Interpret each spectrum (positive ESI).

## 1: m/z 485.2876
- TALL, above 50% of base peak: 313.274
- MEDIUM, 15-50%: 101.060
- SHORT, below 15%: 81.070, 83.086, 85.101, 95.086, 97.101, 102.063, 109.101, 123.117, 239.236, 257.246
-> Lipid LPG 16:0 (C22H45O9P, [M+H]+); chains and positions are not fixed. RT = 514 s.
Annotated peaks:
- m/z 81.070 C6H9+
- m/z 83.086 C6H11+
- m/z 85.101 C6H13+
- m/z 95.086 C7H11+
- m/z 101.060 C5H9O2+
- m/z 109.101 C8H13+
- m/z 313.274 C19H37O3+ loss of C3H9O6P

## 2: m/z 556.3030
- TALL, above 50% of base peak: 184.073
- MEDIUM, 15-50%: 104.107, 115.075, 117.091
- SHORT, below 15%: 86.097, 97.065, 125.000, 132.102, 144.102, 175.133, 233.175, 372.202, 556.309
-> Composition C28H47NO8P+; not identified further. RT = 514 s.
Annotated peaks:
- m/z 86.097 C5H12N+
- m/z 97.065 C6H9O+
- m/z 104.107 C5H14NO+
- m/z 115.075 C6H11O2+
- m/z 117.091 C6H13O2+
- m/z 125.000 C2H6O4P+
- m/z 132.102 C6H14NO2+
- m/z 175.133 C9H19O3+
- m/z 184.073 C5H15NO4P+
- m/z 556.309 C28H47NO8P+ (precursor)

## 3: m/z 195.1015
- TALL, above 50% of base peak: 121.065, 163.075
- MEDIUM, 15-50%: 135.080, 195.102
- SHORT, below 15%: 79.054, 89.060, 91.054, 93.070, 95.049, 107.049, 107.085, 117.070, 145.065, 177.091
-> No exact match. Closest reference: Vanylglycol, COc1cc(C(O)CO)ccc1O ([M+H-H2O]+ 167.0703), shifted by +28.0313 (+C2H4). Ion formula C11H15O3+. The link is tentative. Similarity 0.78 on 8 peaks. RT = 514 s.
Annotated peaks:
- m/z 79.054 C6H7+ loss of C5H8O3
- m/z 91.054 C7H7+ loss of C4H8O3
- m/z 95.049 C6H7O+ loss of C5H8O2
- m/z 107.049 C7H7O+ loss of C4H8O2
- m/z 107.085 C8H11+ loss of C3H4O3
- m/z 121.065 C8H9O+ loss of C3H6O2
- m/z 135.080 C9H11O+ loss of C2H4O2
- m/z 163.075 C10H11O2+ loss of CH4O
- m/z 177.091 C11H13O2+ loss of H2O
- m/z 195.102 C11H15O3+ (precursor)

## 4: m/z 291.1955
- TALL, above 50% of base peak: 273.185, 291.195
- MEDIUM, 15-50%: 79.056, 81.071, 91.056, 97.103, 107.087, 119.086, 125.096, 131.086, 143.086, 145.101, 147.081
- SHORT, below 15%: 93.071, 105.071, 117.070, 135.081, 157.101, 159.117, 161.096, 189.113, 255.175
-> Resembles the [M+H-2H2O]+ spectrum of FA 18:2;O3 (m/z 293.2111); the precursor differs by -H2. Ion formula C18H27O3+. Treat the relationship as a lead only. RT = 515 s.
Annotated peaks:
- m/z 117.070 C9H9+ loss of C9H18O3
- m/z 119.086 C9H11+ loss of C9H16O3
- m/z 125.096 C8H13O+ loss of C10H14O2
- m/z 131.086 C10H11+ loss of C8H16O3
- m/z 135.081 C9H11O+ loss of C9H16O2
- m/z 143.086 C11H11+ loss of C7H16O3
- m/z 145.101 C11H13+ loss of C7H14O3
- m/z 147.081 C10H11O+ loss of C8H16O2
- m/z 157.101 C12H13+ loss of C6H14O3
- m/z 159.117 C12H15+ loss of C6H12O3
- m/z 161.096 C11H13O+ loss of C7H14O2
- m/z 255.175 C18H23O+ loss of 2 H2O
- m/z 273.185 C18H25O2+ loss of H2O
- m/z 291.195 C18H27O3+ (precursor)

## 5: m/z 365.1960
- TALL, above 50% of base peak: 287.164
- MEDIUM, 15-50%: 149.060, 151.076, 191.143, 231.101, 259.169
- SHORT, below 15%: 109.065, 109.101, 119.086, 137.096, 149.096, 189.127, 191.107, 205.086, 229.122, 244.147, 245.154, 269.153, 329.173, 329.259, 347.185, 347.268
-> Ion C20H29O6+, likely [M+H]+ of C20H28O6; structure open. RT = 515 s.
Candidates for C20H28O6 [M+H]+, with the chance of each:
- CC(=O)OC1CCC(C)(C)C2(O)C(O)C3C(=O)C4=C(CC3CC12)OCC4: 10%
- COC(=O)C1(C)CCCC2(C)C1CCC1(O)OC12CCC1=CCOC1=O: 4%
- not listed: 86%
Annotated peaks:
- m/z 109.065 C7H9O+
- m/z 109.101 C8H13+
- m/z 119.086 C9H11+
- m/z 137.096 C9H13O+
- m/z 149.060 C9H9O2+
- m/z 149.096 C10H13O+
- m/z 151.076 C9H11O2+
- m/z 189.127 C13H17O+ loss of C7H12O5
- m/z 191.107 C12H15O2+ loss of C8H14O4
- m/z 191.143 C13H19O+ loss of C7H10O5
- m/z 205.086 C12H13O3+ loss of C8H16O3
- m/z 229.122 C15H17O2+ loss of C5H12O4
- m/z 231.101 C14H15O3+ loss of C6H14O3
- m/z 245.154 C16H21O2+ loss of C4H8O4
- m/z 259.169 C17H23O2+ loss of C3H6O4
- m/z 269.153 C18H21O2+ loss of C2H8O4
- m/z 287.164 C18H23O3+ loss of C2H6O3
- m/z 347.185 C20H27O5+ loss of H2O

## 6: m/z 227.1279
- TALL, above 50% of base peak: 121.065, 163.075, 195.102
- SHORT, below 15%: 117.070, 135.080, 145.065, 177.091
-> Ion C12H19O4+, likely [M+H]+ of C12H18O4; structure open. RT = 516 s.
Annotated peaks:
- m/z 121.065 C8H9O+ loss of C4H10O3
- m/z 135.080 C9H11O+ loss of C3H8O3
- m/z 163.075 C10H11O2+ loss of C2H8O2
- m/z 177.091 C11H13O2+ loss of CH6O2
- m/z 195.102 C11H15O3+ loss of CH4O

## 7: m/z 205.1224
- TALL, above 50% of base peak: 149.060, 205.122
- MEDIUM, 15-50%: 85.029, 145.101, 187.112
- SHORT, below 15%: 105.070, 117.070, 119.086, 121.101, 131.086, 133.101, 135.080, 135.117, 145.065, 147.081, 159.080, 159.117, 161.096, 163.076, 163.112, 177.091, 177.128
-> Composition C13H17O2+; not identified further. RT = 516 s.
Annotated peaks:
- m/z 85.029 C4H5O2+ loss of C9H12
- m/z 105.070 C8H9+ loss of C5H8O2
- m/z 117.070 C9H9+ loss of C4H8O2
- m/z 119.086 C9H11+ loss of C4H6O2
- m/z 121.101 C9H13+ loss of C4H4O2
- m/z 131.086 C10H11+ loss of C3H6O2
- m/z 133.101 C10H13+ loss of C3H4O2
- m/z 135.080 C9H11O+ loss of C4H6O
- m/z 135.117 C10H15+ loss of C3H2O2
- m/z 145.101 C11H13+ loss of C2H4O2
- m/z 147.081 C10H11O+ loss of C3H6O
- m/z 149.060 C9H9O2+ loss of C4H8
- m/z 159.080 C11H11O+ loss of C2H6O
- m/z 159.117 C12H15+ loss of CH2O2
- m/z 161.096 C11H13O+ loss of C2H4O
- m/z 163.076 C10H11O2+ loss of C3H6
- m/z 163.112 C11H15O+ loss of C2H2O
- m/z 177.091 C11H13O2+ loss of C2H4
- m/z 177.128 C12H17O+ loss of CO
- m/z 187.112 C13H15O+ loss of H2O
- m/z 205.122 C13H17O2+ (precursor)

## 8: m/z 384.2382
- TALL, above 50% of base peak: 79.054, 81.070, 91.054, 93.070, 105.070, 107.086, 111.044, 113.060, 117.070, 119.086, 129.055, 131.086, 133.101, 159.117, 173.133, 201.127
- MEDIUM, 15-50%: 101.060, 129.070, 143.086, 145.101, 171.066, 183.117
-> Ion C20H34NO6+, likely [M+NH4]+ of C20H30O6; structure open. RT = 518 s.
Annotated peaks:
- m/z 79.054 C6H7+
- m/z 81.070 C6H9+
- m/z 91.054 C7H7+
- m/z 93.070 C7H9+
- m/z 101.060 C5H9O2+
- m/z 105.070 C8H9+
- m/z 107.086 C8H11+
- m/z 111.044 C6H7O2+
- m/z 113.060 C6H9O2+
- m/z 117.070 C9H9+
- m/z 119.086 C9H11+
- m/z 129.055 C6H9O3+
- m/z 129.070 C10H9+
- m/z 131.086 C10H11+
- m/z 133.101 C10H13+
- m/z 143.086 C11H11+
- m/z 145.101 C11H13+
- m/z 159.117 C12H15+
- m/z 171.066 C8H11O4+
- m/z 173.133 C13H17+
- m/z 183.117 C14H15+
- m/z 201.127 C14H17O+ loss of C6H17NO5

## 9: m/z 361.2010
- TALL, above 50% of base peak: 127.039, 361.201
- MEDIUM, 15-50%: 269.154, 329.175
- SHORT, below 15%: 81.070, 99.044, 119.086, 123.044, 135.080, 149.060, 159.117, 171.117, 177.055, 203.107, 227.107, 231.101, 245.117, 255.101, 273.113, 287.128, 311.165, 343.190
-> Composition C21H29O5+; not identified further. RT = 518 s.
Annotated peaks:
- m/z 99.044 C5H7O2+
- m/z 127.039 C6H7O3+
- m/z 149.060 C9H9O2+
- m/z 159.117 C12H15+
- m/z 227.107 C15H15O2+ loss of C6H14O3
- m/z 269.154 C18H21O2+ loss of C3H8O3
- m/z 273.113 C16H17O4+ loss of C5H12O
- m/z 311.165 C20H23O3+ loss of CH6O2
- m/z 329.175 C20H25O4+ loss of CH4O
- m/z 343.190 C21H27O4+ loss of H2O
- m/z 361.201 C21H29O5+ (precursor)

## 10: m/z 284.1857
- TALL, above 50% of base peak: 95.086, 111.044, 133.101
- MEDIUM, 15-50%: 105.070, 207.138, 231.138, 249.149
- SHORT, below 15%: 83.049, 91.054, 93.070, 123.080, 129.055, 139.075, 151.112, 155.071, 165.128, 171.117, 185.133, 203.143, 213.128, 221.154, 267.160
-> Composition C15H26NO4+; not identified further. RT = 519 s.
Annotated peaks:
- m/z 83.049 C5H7O+
- m/z 91.054 C7H7+ loss of C8H19NO4
- m/z 93.070 C7H9+ loss of C8H17NO4
- m/z 95.086 C7H11+ loss of C8H15NO4
- m/z 105.070 C8H9+ loss of C7H17NO4
- m/z 111.044 C6H7O2+ loss of C9H19NO2
- m/z 123.080 C8H11O+ loss of C7H15NO3
- m/z 129.055 C6H9O3+ loss of C9H17NO
- m/z 133.101 C10H13+ loss of C5H13NO4
- m/z 139.075 C8H11O2+ loss of C7H15NO2
- m/z 151.112 C10H15O+ loss of C5H11NO3
- m/z 155.071 C8H11O3+ loss of C7H15NO
- m/z 165.128 C11H17O+ loss of C4H9NO3
- m/z 171.117 C13H15+ loss of C2H11NO4
- m/z 185.133 C14H17+ loss of CH9NO4
- m/z 203.143 C14H19O+ loss of CH7NO3
- m/z 207.138 C13H19O2+ loss of C2H7NO2
- m/z 213.128 C15H17O+ loss of H9NO3
- m/z 221.154 C14H21O2+ loss of CH5NO2
- m/z 231.138 C15H19O2+ loss of 2 H2O + NH3
- m/z 249.149 C15H21O3+ loss of H2O + NH3
- m/z 267.160 C15H23O4+ loss of NH3

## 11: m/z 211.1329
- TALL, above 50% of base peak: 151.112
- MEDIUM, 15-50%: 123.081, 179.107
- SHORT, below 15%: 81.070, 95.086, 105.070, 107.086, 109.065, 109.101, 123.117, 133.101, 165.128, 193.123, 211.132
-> Ion C12H19O3+, likely [M+H]+ of C12H18O3; structure open. RT = 519 s.
Candidates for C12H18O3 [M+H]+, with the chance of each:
- Jasmonic acid, CCC=CCC1C(=O)CCC1CC(=O)O: 21%
- CCCc1oc(CCC(=O)O)c(C)c1C (in silico): 9%
- not listed: 70%
Annotated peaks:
- m/z 81.070 C6H9+ loss of C6H10O3
- m/z 105.070 C8H9+ loss of C4H10O3
- m/z 109.065 C7H9O+ loss of C5H10O2
- m/z 123.081 C8H11O+ loss of C4H8O2
- m/z 123.117 C9H15+ loss of C3H4O3
- m/z 133.101 C10H13+ loss of C2H6O3
- m/z 151.112 C10H15O+ loss of C2H4O2
- m/z 165.128 C11H17O+ loss of CH2O2
- m/z 179.107 C11H15O2+ loss of CH4O
- m/z 211.132 C12H19O3+ (precursor)

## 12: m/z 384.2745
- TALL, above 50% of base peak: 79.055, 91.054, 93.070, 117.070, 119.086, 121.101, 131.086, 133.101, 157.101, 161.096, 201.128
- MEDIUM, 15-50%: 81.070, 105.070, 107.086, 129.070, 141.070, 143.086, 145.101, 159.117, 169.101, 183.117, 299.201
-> Composition C21H38NO5+; not identified further. RT = 519 s.
Annotated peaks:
- m/z 79.055 C6H7+
- m/z 81.070 C6H9+
- m/z 91.054 C7H7+
- m/z 93.070 C7H9+
- m/z 105.070 C8H9+
- m/z 107.086 C8H11+
- m/z 117.070 C9H9+
- m/z 119.086 C9H11+
- m/z 121.101 C9H13+
- m/z 129.070 C10H9+
- m/z 131.086 C10H11+
- m/z 133.101 C10H13+
- m/z 141.070 C11H9+
- m/z 143.086 C11H11+
- m/z 145.101 C11H13+
- m/z 157.101 C12H13+
- m/z 159.117 C12H15+
- m/z 161.096 C11H13O+
- m/z 169.101 C13H13+
- m/z 183.117 C14H15+
- m/z 201.128 C14H17O+ loss of C7H21NO4
- m/z 299.201 C20H27O2+ loss of CH11NO3

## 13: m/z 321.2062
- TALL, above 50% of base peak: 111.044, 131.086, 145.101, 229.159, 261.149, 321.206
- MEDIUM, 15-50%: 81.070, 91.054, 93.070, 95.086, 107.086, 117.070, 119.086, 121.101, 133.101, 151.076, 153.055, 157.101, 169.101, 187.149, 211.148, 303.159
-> Ion C19H29O4+, likely [M+H]+ of C19H28O4; structure open. RT = 520 s.
Annotated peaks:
- m/z 81.070 C6H9+
- m/z 91.054 C7H7+
- m/z 93.070 C7H9+
- m/z 95.086 C7H11+
- m/z 107.086 C8H11+
- m/z 111.044 C6H7O2+
- m/z 117.070 C9H9+
- m/z 119.086 C9H11+
- m/z 121.101 C9H13+
- m/z 131.086 C10H11+ loss of C9H18O4
- m/z 133.101 C10H13+ loss of C9H16O4
- m/z 145.101 C11H13+ loss of C8H16O4
- m/z 151.076 C9H11O2+ loss of C10H18O2
- m/z 153.055 C8H9O3+ loss of C11H20O
- m/z 157.101 C12H13+ loss of C7H16O4
- m/z 169.101 C13H13+ loss of C6H16O4
- m/z 187.149 C14H19+ loss of C5H10O4
- m/z 211.148 C16H19+ loss of C3H10O4
- m/z 229.159 C16H21O+ loss of C3H8O3
- m/z 261.149 C16H21O3+ loss of C3H8O
- m/z 321.206 C19H29O4+ (precursor)

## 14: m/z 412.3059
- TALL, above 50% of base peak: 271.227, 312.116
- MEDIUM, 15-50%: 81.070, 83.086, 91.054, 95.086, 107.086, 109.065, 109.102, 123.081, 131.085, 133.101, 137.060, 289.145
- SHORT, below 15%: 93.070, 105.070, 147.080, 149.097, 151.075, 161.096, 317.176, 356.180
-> Ion C23H42NO5+, likely [M+NH4]+ of C23H38O5; structure open. RT = 521 s.
Candidates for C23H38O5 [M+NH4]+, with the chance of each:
- Gemeprost, CCCCC(C)(C)C(O)C=CC1C(O)CC(=O)C1CCCCC=CC(=O)OC: 23%
- not listed: 77%
Annotated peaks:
- m/z 81.070 C6H9+
- m/z 83.086 C6H11+
- m/z 91.054 C7H7+
- m/z 93.070 C7H9+
- m/z 95.086 C7H11+
- m/z 105.070 C8H9+
- m/z 107.086 C8H11+
- m/z 109.065 C7H9O+
- m/z 109.102 C8H13+
- m/z 123.081 C8H11O+
- m/z 131.085 C10H11+
- m/z 133.101 C10H13+
- m/z 137.060 C8H9O2+
- m/z 147.080 C10H11O+
- m/z 149.097 C10H13O+
- m/z 151.075 C9H11O2+
- m/z 161.096 C11H13O+
- m/z 271.227 C16H31O3+ loss of C7H11NO2

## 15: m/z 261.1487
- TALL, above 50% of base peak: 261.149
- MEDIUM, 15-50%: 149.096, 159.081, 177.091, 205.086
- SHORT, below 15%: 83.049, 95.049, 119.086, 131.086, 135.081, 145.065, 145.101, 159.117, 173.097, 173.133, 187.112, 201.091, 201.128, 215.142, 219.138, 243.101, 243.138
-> Composition C16H21O3+; not identified further. RT = 521 s.
Annotated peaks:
- m/z 83.049 C5H7O+ loss of C11H14O2
- m/z 95.049 C6H7O+ loss of C10H14O2
- m/z 119.086 C9H11+ loss of C7H10O3
- m/z 131.086 C10H11+ loss of C6H10O3
- m/z 135.081 C9H11O+ loss of C7H10O2
- m/z 145.065 C10H9O+ loss of C6H12O2
- m/z 145.101 C11H13+ loss of C5H8O3
- m/z 149.096 C10H13O+ loss of C6H8O2
- m/z 159.081 C11H11O+ loss of C5H10O2
- m/z 159.117 C12H15+ loss of C4H6O3
- m/z 173.097 C12H13O+ loss of C4H8O2
- m/z 173.133 C13H17+ loss of C3H4O3
- m/z 177.091 C11H13O2+ loss of C5H8O
- m/z 187.112 C13H15O+ loss of C3H6O2
- m/z 201.091 C13H13O2+ loss of C3H8O
- m/z 201.128 C14H17O+ loss of C2H4O2
- m/z 205.086 C12H13O3+ loss of C4H8
- m/z 215.142 C15H19O+ loss of CH2O2
- m/z 219.138 C14H19O2+ loss of C2H2O
- m/z 243.138 C16H19O2+ loss of H2O
- m/z 261.149 C16H21O3+ (precursor)

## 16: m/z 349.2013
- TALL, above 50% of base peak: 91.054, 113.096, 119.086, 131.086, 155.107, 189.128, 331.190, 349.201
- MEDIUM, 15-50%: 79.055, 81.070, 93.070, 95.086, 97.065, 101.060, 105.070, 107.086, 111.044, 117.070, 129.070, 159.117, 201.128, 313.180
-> Composition C20H29O5+; not identified further. RT = 521 s.
Annotated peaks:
- m/z 79.055 C6H7+
- m/z 81.070 C6H9+
- m/z 91.054 C7H7+
- m/z 93.070 C7H9+
- m/z 95.086 C7H11+
- m/z 97.065 C6H9O+
- m/z 101.060 C5H9O2+
- m/z 105.070 C8H9+
- m/z 107.086 C8H11+
- m/z 111.044 C6H7O2+
- m/z 113.096 C7H13O+
- m/z 117.070 C9H9+
- m/z 119.086 C9H11+
- m/z 129.070 C10H9+
- m/z 131.086 C10H11+
- m/z 155.107 C9H15O2+ loss of C11H14O3
- m/z 159.117 C12H15+ loss of C8H14O5
- m/z 189.128 C13H17O+ loss of C7H12O4
- m/z 201.128 C14H17O+ loss of C6H12O4
- m/z 313.180 C20H25O3+ loss of 2 H2O
- m/z 331.190 C20H27O4+ loss of H2O
- m/z 349.201 C20H29O5+ (precursor)

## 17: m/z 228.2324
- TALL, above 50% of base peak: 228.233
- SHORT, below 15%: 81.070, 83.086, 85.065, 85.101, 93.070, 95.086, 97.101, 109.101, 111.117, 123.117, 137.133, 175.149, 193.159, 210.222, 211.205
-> Ion C14H30NO+, likely [M+H]+ of C14H29NO; structure open. RT = 524 s.
Annotated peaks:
- m/z 81.070 C6H9+ loss of C8H21NO
- m/z 83.086 C6H11+ loss of C8H19NO
- m/z 85.065 C5H9O+ loss of C9H21N
- m/z 85.101 C6H13+ loss of C8H17NO
- m/z 95.086 C7H11+ loss of C7H19NO
- m/z 97.101 C7H13+ loss of C7H17NO
- m/z 109.101 C8H13+ loss of C6H17NO
- m/z 111.117 C8H15+ loss of C6H15NO
- m/z 123.117 C9H15+ loss of C5H15NO
- m/z 210.222 C14H28N+ loss of H2O
- m/z 211.205 C14H27O+ loss of NH3
- m/z 228.233 C14H30NO+ (precursor)

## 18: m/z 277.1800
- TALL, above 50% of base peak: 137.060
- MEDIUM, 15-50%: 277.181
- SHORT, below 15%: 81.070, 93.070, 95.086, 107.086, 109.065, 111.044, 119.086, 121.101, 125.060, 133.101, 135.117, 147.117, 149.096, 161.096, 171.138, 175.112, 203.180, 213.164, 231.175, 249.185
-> Composition C17H25O3+; not identified further. RT = 524 s.
Annotated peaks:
- m/z 81.070 C6H9+ loss of C11H16O3
- m/z 109.065 C7H9O+ loss of C10H16O2
- m/z 111.044 C6H7O2+ loss of C11H18O
- m/z 133.101 C10H13+ loss of C7H12O3
- m/z 135.117 C10H15+ loss of C7H10O3
- m/z 137.060 C8H9O2+ loss of C9H16O
- m/z 147.117 C11H15+ loss of C6H10O3
- m/z 161.096 C11H13O+ loss of C6H12O2
- m/z 171.138 C10H19O2+ loss of C7H6O
- m/z 175.112 C12H15O+ loss of C5H10O2
- m/z 203.180 C15H23+ loss of C2H2O3
- m/z 231.175 C16H23O+ loss of CH2O2
- m/z 249.185 C16H25O2+ loss of CO
- m/z 277.181 C17H25O3+ (precursor)

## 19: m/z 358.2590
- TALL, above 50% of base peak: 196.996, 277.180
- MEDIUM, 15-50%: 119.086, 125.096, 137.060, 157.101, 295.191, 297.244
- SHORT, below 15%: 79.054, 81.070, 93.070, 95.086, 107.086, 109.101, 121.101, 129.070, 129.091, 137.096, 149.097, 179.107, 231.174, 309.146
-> Ion C19H36NO5+, likely [M+NH4]+ of C19H32O5; structure open. RT = 525 s.
Annotated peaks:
- m/z 79.054 C6H7+
- m/z 81.070 C6H9+
- m/z 93.070 C7H9+
- m/z 95.086 C7H11+
- m/z 107.086 C8H11+
- m/z 109.101 C8H13+
- m/z 119.086 C9H11+
- m/z 121.101 C9H13+
- m/z 125.096 C8H13O+
- m/z 129.070 C10H9+
- m/z 129.091 C7H13O2+
- m/z 137.060 C8H9O2+
- m/z 137.096 C9H13O+
- m/z 149.097 C10H13O+
- m/z 157.101 C12H13+
- m/z 179.107 C11H15O2+ loss of C8H21NO3
- m/z 231.174 C16H23O+ loss of C3H13NO4
- m/z 277.180 C17H25O3+ loss of C2H11NO2
- m/z 295.191 C17H27O4+ loss of C2H9NO

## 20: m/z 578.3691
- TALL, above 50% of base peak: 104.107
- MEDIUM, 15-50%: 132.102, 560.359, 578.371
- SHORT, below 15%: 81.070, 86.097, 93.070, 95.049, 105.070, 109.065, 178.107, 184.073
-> Ion formula probably C32H52NO8+. RT = 525 s.
Annotated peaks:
- m/z 86.097 C5H12N+
- m/z 104.107 C5H14NO+
- m/z 132.102 C6H14NO2+
- m/z 178.107 C7H16NO4+
- m/z 184.073 C9H12O4+•
- m/z 560.359 C32H50NO7+ loss of H2O
- m/z 578.371 C32H52NO8+ (precursor)

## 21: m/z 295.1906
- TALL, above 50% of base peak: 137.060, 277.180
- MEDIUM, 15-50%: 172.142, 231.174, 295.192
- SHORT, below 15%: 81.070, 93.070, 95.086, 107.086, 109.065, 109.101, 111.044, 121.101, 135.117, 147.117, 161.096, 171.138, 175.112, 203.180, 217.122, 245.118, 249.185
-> Composition C17H27O4+; not identified further. Possibly an in-source product of scan 19. RT = 526 s.
Annotated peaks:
- m/z 81.070 C6H9+
- m/z 93.070 C7H9+
- m/z 95.086 C7H11+
- m/z 107.086 C8H11+ loss of C9H16O4
- m/z 109.065 C7H9O+ loss of C10H18O3
- m/z 109.101 C8H13+ loss of C9H14O4
- m/z 111.044 C6H7O2+ loss of C11H20O2
- m/z 121.101 C9H13+ loss of C8H14O4
- m/z 135.117 C10H15+ loss of C7H12O4
- m/z 137.060 C8H9O2+ loss of C9H18O2
- m/z 147.117 C11H15+ loss of C6H12O4
- m/z 161.096 C11H13O+ loss of C6H14O3
- m/z 171.138 C10H19O2+ loss of C7H8O2
- m/z 175.112 C12H15O+ loss of C5H12O3
- m/z 203.180 C15H23+ loss of C2H4O4
- m/z 217.122 C14H17O2+ loss of C3H10O2
- m/z 231.174 C16H23O+ loss of CH2O2 + H2O
- m/z 249.185 C16H25O2+ loss of CH2O2
- m/z 277.180 C17H25O3+ loss of H2O
- m/z 295.192 C17H27O4+ (precursor)

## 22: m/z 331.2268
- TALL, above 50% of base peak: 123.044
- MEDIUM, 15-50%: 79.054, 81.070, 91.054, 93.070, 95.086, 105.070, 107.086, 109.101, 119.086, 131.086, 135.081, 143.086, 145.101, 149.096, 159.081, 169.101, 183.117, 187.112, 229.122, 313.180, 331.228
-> Composition C21H31O3+; not identified further. RT = 529 s.
Annotated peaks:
- m/z 79.054 C6H7+
- m/z 81.070 C6H9+
- m/z 91.054 C7H7+
- m/z 93.070 C7H9+
- m/z 95.086 C7H11+
- m/z 105.070 C8H9+
- m/z 107.086 C8H11+
- m/z 109.101 C8H13+
- m/z 119.086 C9H11+
- m/z 123.044 C7H7O2+
- m/z 131.086 C10H11+
- m/z 135.081 C9H11O+ loss of C12H20O2
- m/z 143.086 C11H11+ loss of C10H20O3
- m/z 145.101 C11H13+ loss of C10H18O3
- m/z 149.096 C10H13O+ loss of C11H18O2
- m/z 159.081 C11H11O+ loss of C10H20O2
- m/z 169.101 C13H13+ loss of C8H18O3
- m/z 183.117 C14H15+ loss of C7H16O3
- m/z 187.112 C13H15O+ loss of C8H16O2
- m/z 229.122 C15H17O2+ loss of C6H14O
- m/z 331.228 C21H31O3+ (precursor)

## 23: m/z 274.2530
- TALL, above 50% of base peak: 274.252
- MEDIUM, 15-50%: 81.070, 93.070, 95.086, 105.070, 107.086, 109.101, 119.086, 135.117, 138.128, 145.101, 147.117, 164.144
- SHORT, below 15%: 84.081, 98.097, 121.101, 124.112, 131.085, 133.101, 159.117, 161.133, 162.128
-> Ion C19H32N+, likely [M+H]+ of C19H31N; structure open. RT = 529 s.
Annotated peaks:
- m/z 81.070 C6H9+ loss of C13H23N
- m/z 84.081 C5H10N+ loss of C14H22
- m/z 93.070 C7H9+ loss of C12H23N
- m/z 95.086 C7H11+ loss of C12H21N
- m/z 98.097 C6H12N+ loss of C13H20
- m/z 105.070 C8H9+ loss of C11H23N
- m/z 107.086 C8H11+ loss of C11H21N
- m/z 109.101 C8H13+ loss of C11H19N
- m/z 119.086 C9H11+ loss of C10H21N
- m/z 121.101 C9H13+ loss of C10H19N
- m/z 124.112 C8H14N+ loss of C11H18
- m/z 131.085 C10H11+ loss of C9H21N
- m/z 133.101 C10H13+ loss of C9H19N
- m/z 135.117 C10H15+ loss of C9H17N
- m/z 138.128 C9H16N+ loss of C10H16
- m/z 145.101 C11H13+ loss of C8H19N
- m/z 147.117 C11H15+ loss of C8H17N
- m/z 159.117 C12H15+ loss of C7H17N
- m/z 161.133 C12H17+ loss of C7H15N
- m/z 162.128 C11H16N+ loss of C8H16
- m/z 164.144 C11H18N+ loss of C8H14
- m/z 274.252 C19H32N+ (precursor)

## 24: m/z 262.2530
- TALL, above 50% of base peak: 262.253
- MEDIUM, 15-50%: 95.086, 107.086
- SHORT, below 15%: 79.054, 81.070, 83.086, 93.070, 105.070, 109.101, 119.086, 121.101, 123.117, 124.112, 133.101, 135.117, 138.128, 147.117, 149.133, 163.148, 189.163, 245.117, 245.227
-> Composition C18H32N+; not identified further. RT = 530 s.
Annotated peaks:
- m/z 79.054 C6H7+ loss of C12H25N
- m/z 81.070 C6H9+ loss of C12H23N
- m/z 83.086 C6H11+ loss of C12H21N
- m/z 93.070 C7H9+ loss of C11H23N
- m/z 95.086 C7H11+ loss of C11H21N
- m/z 105.070 C8H9+ loss of C10H23N
- m/z 107.086 C8H11+ loss of C10H21N
- m/z 109.101 C8H13+ loss of C10H19N
- m/z 119.086 C9H11+ loss of C9H21N
- m/z 121.101 C9H13+ loss of C9H19N
- m/z 123.117 C9H15+ loss of C9H17N
- m/z 124.112 C8H14N+ loss of C10H18
- m/z 133.101 C10H13+ loss of C8H19N
- m/z 135.117 C10H15+ loss of C8H17N
- m/z 138.128 C9H16N+ loss of C9H16
- m/z 147.117 C11H15+ loss of C7H17N
- m/z 149.133 C11H17+ loss of C7H15N
- m/z 163.148 C12H19+ loss of C6H13N
- m/z 189.163 C14H21+ loss of C4H11N
- m/z 245.227 C18H29+ loss of NH3
- m/z 262.253 C18H32N+ (precursor)

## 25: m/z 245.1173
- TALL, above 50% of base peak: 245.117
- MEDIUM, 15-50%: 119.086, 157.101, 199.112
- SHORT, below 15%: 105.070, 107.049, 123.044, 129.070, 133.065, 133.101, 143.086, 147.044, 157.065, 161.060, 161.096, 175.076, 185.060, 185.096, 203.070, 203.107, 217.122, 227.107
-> Composition C15H17O3+; not identified further. RT = 531 s.
Annotated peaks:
- m/z 105.070 C8H9+ loss of C7H8O3
- m/z 107.049 C7H7O+ loss of C8H10O2
- m/z 119.086 C9H11+ loss of C6H6O3
- m/z 123.044 C7H7O2+ loss of C8H10O
- m/z 129.070 C10H9+ loss of C5H8O3
- m/z 133.065 C9H9O+ loss of C6H8O2
- m/z 133.101 C10H13+ loss of C5H4O3
- m/z 143.086 C11H11+ loss of C4H6O3
- m/z 147.044 C9H7O2+ loss of C6H10O
- m/z 157.065 C11H9O+ loss of C4H8O2
- m/z 157.101 C12H13+ loss of C3H4O3
- m/z 161.060 C10H9O2+ loss of C5H8O
- m/z 161.096 C11H13O+ loss of C4H4O2
- m/z 175.076 C11H11O2+ loss of C4H6O
- m/z 185.060 C12H9O2+ loss of C3H8O
- m/z 185.096 C13H13O+ loss of C2H4O2
- m/z 199.112 C14H15O+ loss of CH2O2
- m/z 203.070 C12H11O3+ loss of C3H6
- m/z 203.107 C13H15O2+ loss of C2H2O
- m/z 217.122 C14H17O2+ loss of CO
- m/z 227.107 C15H15O2+ loss of H2O
- m/z 245.117 C15H17O3+ (precursor)

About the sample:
Source given for the study: Ocean Environmental Samples
Instrument: Q Exactive
Method: Q Exactive
Data set: 220420 EcoHABMBARI0421 EnvMetabOrbi
Accession: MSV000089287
